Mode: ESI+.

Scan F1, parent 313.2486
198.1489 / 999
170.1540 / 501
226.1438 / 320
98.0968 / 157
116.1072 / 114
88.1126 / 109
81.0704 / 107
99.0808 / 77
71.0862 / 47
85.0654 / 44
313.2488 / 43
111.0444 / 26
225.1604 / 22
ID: Composition C17H33N2O3+; not identified further. Confidence 1.00. Eluted at 339 s.
Annotated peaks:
- m/z 71.0862 C5H11+
- m/z 81.0704 C6H9+
- m/z 85.0654 C5H9O+
- m/z 88.1126 C5H14N+
- m/z 98.0968 C6H12N+
- m/z 99.0808 C6H11O+
- m/z 116.1072 C6H14NO+
- m/z 170.1540 C10H20NO+
- m/z 198.1489 C11H20NO2+
- m/z 226.1438 C12H20NO3+ loss of C5H13N
- m/z 313.2488 precursor

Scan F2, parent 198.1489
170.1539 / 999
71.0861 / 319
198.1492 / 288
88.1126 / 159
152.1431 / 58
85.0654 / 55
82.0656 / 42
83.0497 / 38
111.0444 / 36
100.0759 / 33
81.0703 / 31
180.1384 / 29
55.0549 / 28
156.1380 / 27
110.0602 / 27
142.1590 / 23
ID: Composition C11H20NO2+; not identified further. Confidence 1.00. Eluted at 341 s.
Annotated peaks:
- m/z 71.0861 C5H11+
- m/z 82.0656 C5H8N+
- m/z 85.0654 C5H9O+
- m/z 88.1126 C5H14N+
- m/z 152.1431 C10H18N+ loss of CH2O2
- m/z 170.1539 C10H20NO+ loss of CO
- m/z 198.1492 precursor

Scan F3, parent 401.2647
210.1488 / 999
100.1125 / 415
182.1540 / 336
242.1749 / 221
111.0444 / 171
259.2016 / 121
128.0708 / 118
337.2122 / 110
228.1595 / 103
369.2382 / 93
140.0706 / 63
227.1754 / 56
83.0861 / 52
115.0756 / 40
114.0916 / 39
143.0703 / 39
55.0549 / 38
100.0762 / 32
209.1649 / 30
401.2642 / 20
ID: Likely formula C20H36N2O6 ([M+H]+, ion C20H37N2O6+). Likely class: Fatty Acyls. Confidence 1.00. Eluted at 343 s.
Annotated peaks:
- m/z 83.0861 C6H11+
- m/z 100.1125 C6H14N+
- m/z 111.0444 C6H7O2+
- m/z 115.0756 C6H11O2+
- m/z 128.0708 C6H10NO2+
- m/z 140.0706 C7H10NO2+
- m/z 182.1540 C11H20NO+
- m/z 210.1488 C12H20NO2+
- m/z 227.1754 C12H23N2O2+
- m/z 228.1595 C12H22NO3+
- m/z 242.1749 C13H24NO3+
- m/z 259.2016 C13H27N2O3+
- m/z 337.2122 C18H29N2O4+ loss of C2H8O2
- m/z 401.2642 precursor
Ranked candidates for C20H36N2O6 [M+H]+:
- 0.24 COC(=O)CCCCC(=O)NCCCCCCNC(=O)CCCCC(=O)OC
- 0.03 O=C(O)CCCCCC(=O)NCCCCCCNC(=O)CCCCCC(=O)O
- 0.73 none of these

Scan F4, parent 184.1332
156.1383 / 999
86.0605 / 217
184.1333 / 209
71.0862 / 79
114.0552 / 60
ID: Composition C10H18NO2+; not identified further. Confidence 1.00. Eluted at 348 s.
Annotated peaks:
- m/z 71.0862 C5H11+
- m/z 86.0605 C4H8NO+ loss of C6H10O
- m/z 114.0552 C5H8NO2+ loss of C5H10
- m/z 156.1383 C9H18NO+ loss of CO
- m/z 184.1333 precursor

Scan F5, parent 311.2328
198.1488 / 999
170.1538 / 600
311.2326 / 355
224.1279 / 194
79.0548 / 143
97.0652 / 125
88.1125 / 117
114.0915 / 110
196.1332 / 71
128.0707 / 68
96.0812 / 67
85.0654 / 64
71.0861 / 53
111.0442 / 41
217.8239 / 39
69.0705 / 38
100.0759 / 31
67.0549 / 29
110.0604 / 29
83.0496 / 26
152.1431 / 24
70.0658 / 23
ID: Composition C17H31N2O3+; not identified further. Confidence 0.99. Eluted at 353 s.
Annotated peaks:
- m/z 71.0861 C5H11+
- m/z 79.0548 C6H7+
- m/z 85.0654 C5H9O+
- m/z 88.1125 C5H14N+
- m/z 96.0812 C6H10N+
- m/z 97.0652 C6H9O+
- m/z 111.0442 C6H7O2+
- m/z 114.0915 C6H12NO+
- m/z 128.0707 C6H10NO2+
- m/z 170.1538 C10H20NO+
- m/z 196.1332 C11H18NO2+
- m/z 198.1488 C11H20NO2+
- m/z 224.1279 C12H18NO3+ loss of C5H13N
- m/z 311.2326 precursor

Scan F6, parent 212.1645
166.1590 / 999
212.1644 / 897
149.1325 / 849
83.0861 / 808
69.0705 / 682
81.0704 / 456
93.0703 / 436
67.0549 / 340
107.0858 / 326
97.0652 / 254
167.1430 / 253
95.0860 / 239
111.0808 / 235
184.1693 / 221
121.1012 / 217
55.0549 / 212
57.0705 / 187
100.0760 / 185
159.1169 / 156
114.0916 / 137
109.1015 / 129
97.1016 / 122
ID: Level 3: related to the [M+H-H2O]+ ion of Dodecanedioic acid, O=C(O)CCCCCCCCCCC(=O)O, with +HN -O (-0.9840 Da). That gives C12H22NO2+. Reads as O replaced by NH (such as acid to amide). The scaffold is a hypothesis. Eluted at 360 s.
Annotated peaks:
- m/z 55.0549 C4H7+
- m/z 57.0705 C4H9+
- m/z 67.0549 C5H7+
- m/z 69.0705 C5H9+
- m/z 81.0704 C6H9+
- m/z 83.0861 C6H11+
- m/z 93.0703 C7H9+
- m/z 95.0860 C7H11+
- m/z 97.0652 C6H9O+
- m/z 97.1016 C7H13+
- m/z 107.0858 C8H11+
- m/z 109.1015 C8H13+
- m/z 111.0808 C7H11O+
- m/z 114.0916 C6H12NO+ loss of C6H10O
- m/z 121.1012 C9H13+ loss of C3H9NO2
- m/z 149.1325 C11H17+ loss of CH5NO2
- m/z 159.1169 C12H15+ loss of 2 H2O + NH3
- m/z 166.1590 C11H20N+ loss of CH2O2
- m/z 167.1430 C11H19O+ loss of CH3NO
- m/z 212.1644 precursor

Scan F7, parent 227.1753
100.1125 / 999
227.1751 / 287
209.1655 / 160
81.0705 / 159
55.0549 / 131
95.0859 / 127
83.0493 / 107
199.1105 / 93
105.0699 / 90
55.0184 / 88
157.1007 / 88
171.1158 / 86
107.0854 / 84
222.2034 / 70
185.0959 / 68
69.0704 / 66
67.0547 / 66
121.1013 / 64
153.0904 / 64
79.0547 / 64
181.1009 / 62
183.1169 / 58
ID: Ion formula probably C12H23N2O2+. Confidence 0.69. Eluted at 367 s.
Annotated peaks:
- m/z 55.0184 C3H3O+
- m/z 55.0549 C4H7+
- m/z 67.0547 C5H7+
- m/z 69.0704 C5H9+
- m/z 79.0547 C6H7+
- m/z 81.0705 C6H9+
- m/z 83.0493 C5H7O+
- m/z 95.0859 C7H11+
- m/z 100.1125 C6H14N+
- m/z 105.0699 C8H9+
- m/z 107.0854 C8H11+
- m/z 121.1013 C9H13+
- m/z 153.0904 C9H13O2+ loss of C3H10N2
- m/z 209.1655 C12H21N2O+ loss of H2O
- m/z 227.1751 precursor

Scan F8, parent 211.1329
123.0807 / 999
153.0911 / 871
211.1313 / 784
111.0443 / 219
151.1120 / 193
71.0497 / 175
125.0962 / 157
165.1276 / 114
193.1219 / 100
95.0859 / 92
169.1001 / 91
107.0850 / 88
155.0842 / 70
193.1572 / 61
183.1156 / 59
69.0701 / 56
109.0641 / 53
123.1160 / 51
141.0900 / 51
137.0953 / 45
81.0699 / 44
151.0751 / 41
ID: Unknown. Eluted at 370 s.

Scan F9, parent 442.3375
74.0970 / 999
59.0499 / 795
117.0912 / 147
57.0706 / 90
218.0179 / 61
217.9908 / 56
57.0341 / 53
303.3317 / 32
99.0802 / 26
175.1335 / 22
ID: Composition C21H48NO8+; not identified further. Likely class: Organooxygen compounds. Confidence 0.93. Eluted at 377 s.
Annotated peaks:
- m/z 57.0341 C3H5O+
- m/z 57.0706 C4H9+
- m/z 59.0499 C3H7O+
- m/z 117.0912 C6H13O2+

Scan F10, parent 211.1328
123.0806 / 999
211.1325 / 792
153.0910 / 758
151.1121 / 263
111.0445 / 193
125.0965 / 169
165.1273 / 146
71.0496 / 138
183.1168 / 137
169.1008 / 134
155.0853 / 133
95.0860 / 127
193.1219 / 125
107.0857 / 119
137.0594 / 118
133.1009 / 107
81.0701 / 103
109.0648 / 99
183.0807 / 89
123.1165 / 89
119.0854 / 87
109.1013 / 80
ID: Composition C12H19O3+; not identified further. Confidence 1.00. Eluted at 378 s.
Annotated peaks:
- m/z 71.0496 C4H7O+
- m/z 81.0701 C6H9+
- m/z 95.0860 C7H11+
- m/z 107.0857 C8H11+
- m/z 109.0648 C7H9O+
- m/z 109.1013 C8H13+
- m/z 111.0445 C6H7O2+
- m/z 119.0854 C9H11+ loss of C3H8O3
- m/z 123.0806 C8H11O+ loss of C4H8O2
- m/z 123.1165 C9H15+ loss of C3H4O3
- m/z 125.0965 C8H13O+ loss of C4H6O2
- m/z 133.1009 C10H13+ loss of C2H6O3
- m/z 137.0594 C8H9O2+ loss of C4H10O
- m/z 151.1121 C10H15O+ loss of C2H4O2
- m/z 153.0910 C9H13O2+ loss of C3H6O
- m/z 165.1273 C11H17O+ loss of CH2O2
- m/z 193.1219 C12H17O2+ loss of H2O
- m/z 211.1325 precursor

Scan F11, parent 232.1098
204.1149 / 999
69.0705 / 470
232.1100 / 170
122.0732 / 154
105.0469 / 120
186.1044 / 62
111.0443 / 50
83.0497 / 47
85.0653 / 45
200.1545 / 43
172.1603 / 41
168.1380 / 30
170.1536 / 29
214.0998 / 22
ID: Composition C11H19ClNO2+; not identified further. Confidence 0.99. Eluted at 382 s.
Annotated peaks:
- m/z 69.0705 C5H9+
- m/z 83.0497 C5H7O+
- m/z 85.0653 C5H9O+
- m/z 105.0469 C5H10Cl+
- m/z 111.0443 C6H7O2+
- m/z 122.0732 C5H13ClN+
- m/z 186.1044 C10H17ClN+ loss of CH2O2
- m/z 204.1149 C10H19ClNO+ loss of CO
- m/z 232.1100 precursor

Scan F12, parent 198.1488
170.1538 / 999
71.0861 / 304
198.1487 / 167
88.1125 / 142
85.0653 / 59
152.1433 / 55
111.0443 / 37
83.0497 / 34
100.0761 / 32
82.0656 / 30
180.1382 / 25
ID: Composition C11H20NO2+; not identified further. Possibly formed in the source. Confidence 1.00. Eluted at 382 s.
Annotated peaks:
- m/z 71.0861 C5H11+
- m/z 85.0653 C5H9O+
- m/z 88.1125 C5H14N+
- m/z 152.1433 C10H18N+ loss of CH2O2
- m/z 170.1538 C10H20NO+ loss of CO
- m/z 198.1487 precursor

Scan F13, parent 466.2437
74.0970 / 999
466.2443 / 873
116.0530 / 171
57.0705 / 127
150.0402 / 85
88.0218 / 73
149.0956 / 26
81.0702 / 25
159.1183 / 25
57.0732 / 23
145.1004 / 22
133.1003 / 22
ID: Unassigned. Eluted at 382 s.

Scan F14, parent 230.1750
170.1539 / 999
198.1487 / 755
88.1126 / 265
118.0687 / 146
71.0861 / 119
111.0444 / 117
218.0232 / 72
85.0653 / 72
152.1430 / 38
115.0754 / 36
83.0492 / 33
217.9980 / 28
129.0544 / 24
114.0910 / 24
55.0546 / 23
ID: Likely formula C12H23NO3 ([M+H]+, ion C12H24NO3+). Likely class: Fatty Acyls. Confidence 0.98. Eluted at 389 s.
Annotated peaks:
- m/z 71.0861 C5H11+
- m/z 85.0653 C5H9O+
- m/z 88.1126 C5H14N+
- m/z 111.0444 C6H7O2+
- m/z 170.1539 C10H20NO+ loss of C2H4O2
- m/z 198.1487 C11H20NO2+ loss of CH4O

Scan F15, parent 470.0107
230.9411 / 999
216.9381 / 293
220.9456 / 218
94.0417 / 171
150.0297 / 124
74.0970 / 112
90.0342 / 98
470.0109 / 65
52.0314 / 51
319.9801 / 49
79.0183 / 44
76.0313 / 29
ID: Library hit: Iodonitrotetrazolium; C19H13IN5O2; [M]+; O=[N+]([O-])c1ccc(-[n+]2nc(-c3ccccc3)nn2-c2ccc(I)cc2)cc1. (Azoles). Eluted at 391 s.

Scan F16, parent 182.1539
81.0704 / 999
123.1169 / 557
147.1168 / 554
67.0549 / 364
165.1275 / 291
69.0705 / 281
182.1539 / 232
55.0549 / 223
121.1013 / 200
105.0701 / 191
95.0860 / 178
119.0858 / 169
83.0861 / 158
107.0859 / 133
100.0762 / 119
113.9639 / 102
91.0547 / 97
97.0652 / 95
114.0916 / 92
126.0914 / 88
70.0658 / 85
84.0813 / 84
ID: Composition C11H20NO+; not identified further. Confidence 0.97. Eluted at 391 s.
Annotated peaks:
- m/z 55.0549 C4H7+
- m/z 67.0549 C5H7+
- m/z 69.0705 C5H9+
- m/z 70.0658 C4H8N+
- m/z 81.0704 C6H9+
- m/z 83.0861 C6H11+ loss of C5H9NO
- m/z 84.0813 C5H10N+ loss of C6H10O
- m/z 91.0547 C7H7+ loss of C4H13NO
- m/z 95.0860 C7H11+ loss of C4H9NO
- m/z 97.0652 C6H9O+ loss of C5H11N
- m/z 100.0762 C5H10NO+ loss of C6H10
- m/z 105.0701 C8H9+ loss of C3H11NO
- m/z 107.0859 C8H11+ loss of C3H9NO
- m/z 114.0916 C6H12NO+ loss of C5H8
- m/z 119.0858 C9H11+ loss of C2H9NO
- m/z 121.1013 C9H13+ loss of C2H7NO
- m/z 123.1169 C9H15+ loss of C2H5NO
- m/z 126.0914 C7H12NO+ loss of C4H8
- m/z 147.1168 C11H15+ loss of H2O + NH3
- m/z 165.1275 C11H17O+ loss of NH3
- m/z 182.1539 precursor

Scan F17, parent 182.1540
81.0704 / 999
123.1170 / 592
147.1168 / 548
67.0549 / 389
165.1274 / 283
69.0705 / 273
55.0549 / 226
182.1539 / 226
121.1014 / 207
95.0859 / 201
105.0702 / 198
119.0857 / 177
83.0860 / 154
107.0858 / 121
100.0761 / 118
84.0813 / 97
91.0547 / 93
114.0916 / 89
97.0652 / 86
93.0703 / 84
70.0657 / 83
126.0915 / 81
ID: Composition C11H20NO+; not identified further. Confidence 0.97. Eluted at 400 s.
Annotated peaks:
- m/z 55.0549 C4H7+
- m/z 67.0549 C5H7+
- m/z 69.0705 C5H9+
- m/z 70.0657 C4H8N+
- m/z 81.0704 C6H9+
- m/z 83.0860 C6H11+ loss of C5H9NO
- m/z 84.0813 C5H10N+ loss of C6H10O
- m/z 91.0547 C7H7+ loss of C4H13NO
- m/z 93.0703 C7H9+ loss of C4H11NO
- m/z 95.0859 C7H11+ loss of C4H9NO
- m/z 97.0652 C6H9O+ loss of C5H11N
- m/z 100.0761 C5H10NO+ loss of C6H10
- m/z 105.0702 C8H9+ loss of C3H11NO
- m/z 107.0858 C8H11+ loss of C3H9NO
- m/z 114.0916 C6H12NO+ loss of C5H8
- m/z 119.0857 C9H11+ loss of C2H9NO
- m/z 121.1014 C9H13+ loss of C2H7NO
- m/z 123.1170 C9H15+ loss of C2H5NO
- m/z 126.0915 C7H12NO+ loss of C4H8
- m/z 147.1168 C11H15+ loss of H2O + NH3
- m/z 165.1274 C11H17O+ loss of NH3
- m/z 182.1539 precursor

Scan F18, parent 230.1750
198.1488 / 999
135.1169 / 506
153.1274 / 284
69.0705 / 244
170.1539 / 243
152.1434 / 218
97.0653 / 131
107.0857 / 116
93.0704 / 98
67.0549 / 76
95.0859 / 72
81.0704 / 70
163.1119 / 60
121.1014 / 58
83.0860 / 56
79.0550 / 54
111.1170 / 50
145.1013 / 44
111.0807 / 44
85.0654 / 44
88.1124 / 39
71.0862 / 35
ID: Likely formula C12H23NO3 ([M+H]+, ion C12H24NO3+). Likely class: Fatty Acyls. Confidence 0.98. Eluted at 405 s.
Annotated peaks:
- m/z 67.0549 C5H7+
- m/z 69.0705 C5H9+
- m/z 79.0550 C6H7+
- m/z 81.0704 C6H9+
- m/z 83.0860 C6H11+
- m/z 85.0654 C5H9O+
- m/z 93.0704 C7H9+
- m/z 95.0859 C7H11+
- m/z 97.0653 C6H9O+
- m/z 107.0857 C8H11+
- m/z 111.0807 C7H11O+
- m/z 111.1170 C8H15+
- m/z 121.1014 C9H13+
- m/z 135.1169 C10H15+ loss of C2H9NO3
- m/z 145.1013 C11H13+ loss of CH11NO3
- m/z 152.1434 C10H18N+ loss of C2H6O3
- m/z 153.1274 C10H17O+ loss of C2H7NO2
- m/z 163.1119 C11H15O+ loss of CH9NO2
- m/z 170.1539 C10H20NO+ loss of C2H4O2
- m/z 198.1488 C11H20NO2+ loss of CH4O

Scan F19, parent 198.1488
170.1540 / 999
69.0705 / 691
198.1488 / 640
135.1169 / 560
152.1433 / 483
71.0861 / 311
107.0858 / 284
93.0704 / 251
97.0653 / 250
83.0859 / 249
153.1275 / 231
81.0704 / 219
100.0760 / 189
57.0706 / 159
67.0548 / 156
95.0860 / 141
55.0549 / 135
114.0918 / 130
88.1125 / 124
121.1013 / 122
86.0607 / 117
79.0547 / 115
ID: Composition C11H20NO2+; not identified further. Confidence 1.00. Co-elutes with F18, which gives this ion as a fragment: possibly formed in the source. Eluted at 405 s.
Annotated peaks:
- m/z 55.0549 C4H7+
- m/z 57.0706 C4H9+
- m/z 67.0548 C5H7+
- m/z 69.0705 C5H9+
- m/z 71.0861 C5H11+
- m/z 79.0547 C6H7+
- m/z 81.0704 C6H9+
- m/z 83.0859 C6H11+
- m/z 86.0607 C4H8NO+
- m/z 88.1125 C5H14N+
- m/z 93.0704 C7H9+
- m/z 95.0860 C7H11+
- m/z 97.0653 C6H9O+
- m/z 100.0760 C5H10NO+ loss of C6H10O
- m/z 107.0858 C8H11+ loss of C3H9NO2
- m/z 114.0918 C6H12NO+ loss of C5H8O
- m/z 121.1013 C9H13+ loss of C2H7NO2
- m/z 135.1169 C10H15+ loss of CH5NO2
- m/z 152.1433 C10H18N+ loss of CH2O2
- m/z 153.1275 C10H17O+ loss of CH3NO
- m/z 170.1540 C10H20NO+ loss of CO
- m/z 198.1488 precursor

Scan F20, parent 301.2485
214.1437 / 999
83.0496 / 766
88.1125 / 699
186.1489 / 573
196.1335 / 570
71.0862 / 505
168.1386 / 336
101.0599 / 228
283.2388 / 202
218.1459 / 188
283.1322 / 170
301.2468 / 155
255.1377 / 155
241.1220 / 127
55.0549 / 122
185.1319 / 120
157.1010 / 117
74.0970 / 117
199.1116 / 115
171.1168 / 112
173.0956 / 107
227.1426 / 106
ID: Likely formula C16H32N2O3 ([M+H]+, ion C16H33N2O3+). Confidence 0.96. Eluted at 417 s.
Annotated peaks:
- m/z 55.0549 C4H7+
- m/z 71.0862 C5H11+
- m/z 74.0970 C4H12N+
- m/z 83.0496 C5H7O+
- m/z 88.1125 C5H14N+
- m/z 101.0599 C5H9O2+
- m/z 157.1010 C12H13+
- m/z 168.1386 C10H18NO+
- m/z 186.1489 C10H20NO2+
- m/z 214.1437 C11H20NO3+ loss of C5H13N
- m/z 283.2388 C16H31N2O2+ loss of H2O
- m/z 301.2468 precursor

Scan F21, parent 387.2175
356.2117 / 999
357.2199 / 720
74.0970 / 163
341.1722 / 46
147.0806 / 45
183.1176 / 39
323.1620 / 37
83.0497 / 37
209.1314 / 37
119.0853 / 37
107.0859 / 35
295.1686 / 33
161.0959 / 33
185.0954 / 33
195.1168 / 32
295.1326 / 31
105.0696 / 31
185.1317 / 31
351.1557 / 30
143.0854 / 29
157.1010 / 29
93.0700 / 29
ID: No annotation. Eluted at 418 s.

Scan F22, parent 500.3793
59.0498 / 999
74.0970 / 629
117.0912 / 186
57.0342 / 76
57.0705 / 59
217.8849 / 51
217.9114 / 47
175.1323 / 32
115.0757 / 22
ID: Composition C24H54NO9+; not identified further. Likely class: Organooxygen compounds. Confidence 0.97. Eluted at 419 s.
Annotated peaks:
- m/z 57.0342 C3H5O+
- m/z 57.0705 C4H9+
- m/z 59.0498 C3H7O+
- m/z 117.0912 C6H13O2+

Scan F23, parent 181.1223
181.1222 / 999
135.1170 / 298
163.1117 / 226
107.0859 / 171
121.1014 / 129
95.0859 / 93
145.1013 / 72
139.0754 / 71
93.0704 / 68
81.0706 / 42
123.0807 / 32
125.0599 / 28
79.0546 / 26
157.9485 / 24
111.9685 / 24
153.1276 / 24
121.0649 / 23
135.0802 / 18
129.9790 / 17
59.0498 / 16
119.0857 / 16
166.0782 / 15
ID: Putatively Dihydroactinidiolide (C11H16O2, [M+H]+): CC1(C)CCCC2(C)OC(=O)C=C12. Class: Organoheterocyclic compounds / Benzofurans. Eluted at 423 s.
Annotated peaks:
- m/z 59.0498 C3H7O+
- m/z 79.0546 C6H7+
- m/z 81.0706 C6H9+
- m/z 93.0704 C7H9+ loss of C4H8O2
- m/z 95.0859 C7H11+ loss of C4H6O2
- m/z 107.0859 C8H11+ loss of C3H6O2
- m/z 119.0857 C9H11+ loss of C2H6O2
- m/z 121.0649 C8H9O+ loss of C3H8O
- m/z 121.1014 C9H13+ loss of C2H4O2
- m/z 123.0807 C8H11O+ loss of C3H6O
- m/z 125.0599 C7H9O2+ loss of C4H8
- m/z 135.1170 C10H15+ loss of CH2O2
- m/z 139.0754 C8H11O2+ loss of C3H6
- m/z 145.1013 C11H13+ loss of 2 H2O
- m/z 153.1276 C10H17O+ loss of CO
- m/z 163.1117 C11H15O+ loss of H2O
- m/z 181.1222 precursor

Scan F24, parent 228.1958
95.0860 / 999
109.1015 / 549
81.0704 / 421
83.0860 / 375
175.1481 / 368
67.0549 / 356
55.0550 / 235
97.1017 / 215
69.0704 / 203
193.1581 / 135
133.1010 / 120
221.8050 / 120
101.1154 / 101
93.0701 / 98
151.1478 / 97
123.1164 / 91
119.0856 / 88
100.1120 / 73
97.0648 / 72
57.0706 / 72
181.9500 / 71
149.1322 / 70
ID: Composition C13H26NO2+; not identified further. Confidence 1.00. Eluted at 437 s.
Annotated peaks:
- m/z 55.0550 C4H7+
- m/z 57.0706 C4H9+
- m/z 67.0549 C5H7+
- m/z 69.0704 C5H9+
- m/z 81.0704 C6H9+
- m/z 83.0860 C6H11+
- m/z 93.0701 C7H9+
- m/z 95.0860 C7H11+
- m/z 97.0648 C6H9O+
- m/z 97.1017 C7H13+
- m/z 100.1120 C6H14N+
- m/z 109.1015 C8H13+
- m/z 119.0856 C9H11+
- m/z 123.1164 C9H15+
- m/z 133.1010 C10H13+ loss of C3H13NO2
- m/z 149.1322 C11H17+ loss of C2H9NO2
- m/z 151.1478 C11H19+ loss of C2H7NO2
- m/z 175.1481 C13H19+ loss of 2 H2O + NH3

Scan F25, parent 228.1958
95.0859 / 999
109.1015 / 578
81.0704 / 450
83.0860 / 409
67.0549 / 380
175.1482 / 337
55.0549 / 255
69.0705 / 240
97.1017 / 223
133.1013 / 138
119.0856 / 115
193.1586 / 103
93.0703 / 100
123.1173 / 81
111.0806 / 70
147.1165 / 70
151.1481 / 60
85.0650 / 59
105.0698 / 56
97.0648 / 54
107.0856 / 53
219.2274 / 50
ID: Composition C13H26NO2+; not identified further. Likely class: Fatty Acyls. Confidence 1.00. Eluted at 443 s.
Annotated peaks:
- m/z 55.0549 C4H7+
- m/z 67.0549 C5H7+
- m/z 69.0705 C5H9+
- m/z 81.0704 C6H9+
- m/z 83.0860 C6H11+
- m/z 85.0650 C5H9O+
- m/z 93.0703 C7H9+
- m/z 95.0859 C7H11+
- m/z 97.0648 C6H9O+
- m/z 97.1017 C7H13+
- m/z 105.0698 C8H9+
- m/z 107.0856 C8H11+
- m/z 109.1015 C8H13+
- m/z 111.0806 C7H11O+
- m/z 119.0856 C9H11+
- m/z 123.1173 C9H15+
- m/z 133.1013 C10H13+ loss of C3H13NO2
- m/z 147.1165 C11H15+ loss of C2H11NO2
- m/z 151.1481 C11H19+ loss of C2H7NO2
- m/z 175.1482 C13H19+ loss of 2 H2O + NH3
- m/z 193.1586 C13H21O+ loss of H2O + NH3

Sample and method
Source given for the study: environmental samples
MS platform: Q Exactive
Material: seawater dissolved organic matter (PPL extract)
Method: LC-MS/MS positive mode, Q Exactive
Setting: shipboard incubation experiment
Dataset: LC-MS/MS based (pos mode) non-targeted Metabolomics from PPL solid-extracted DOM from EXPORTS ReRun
Tags: dom, EXPORTS, Marine Metabolomics
Repository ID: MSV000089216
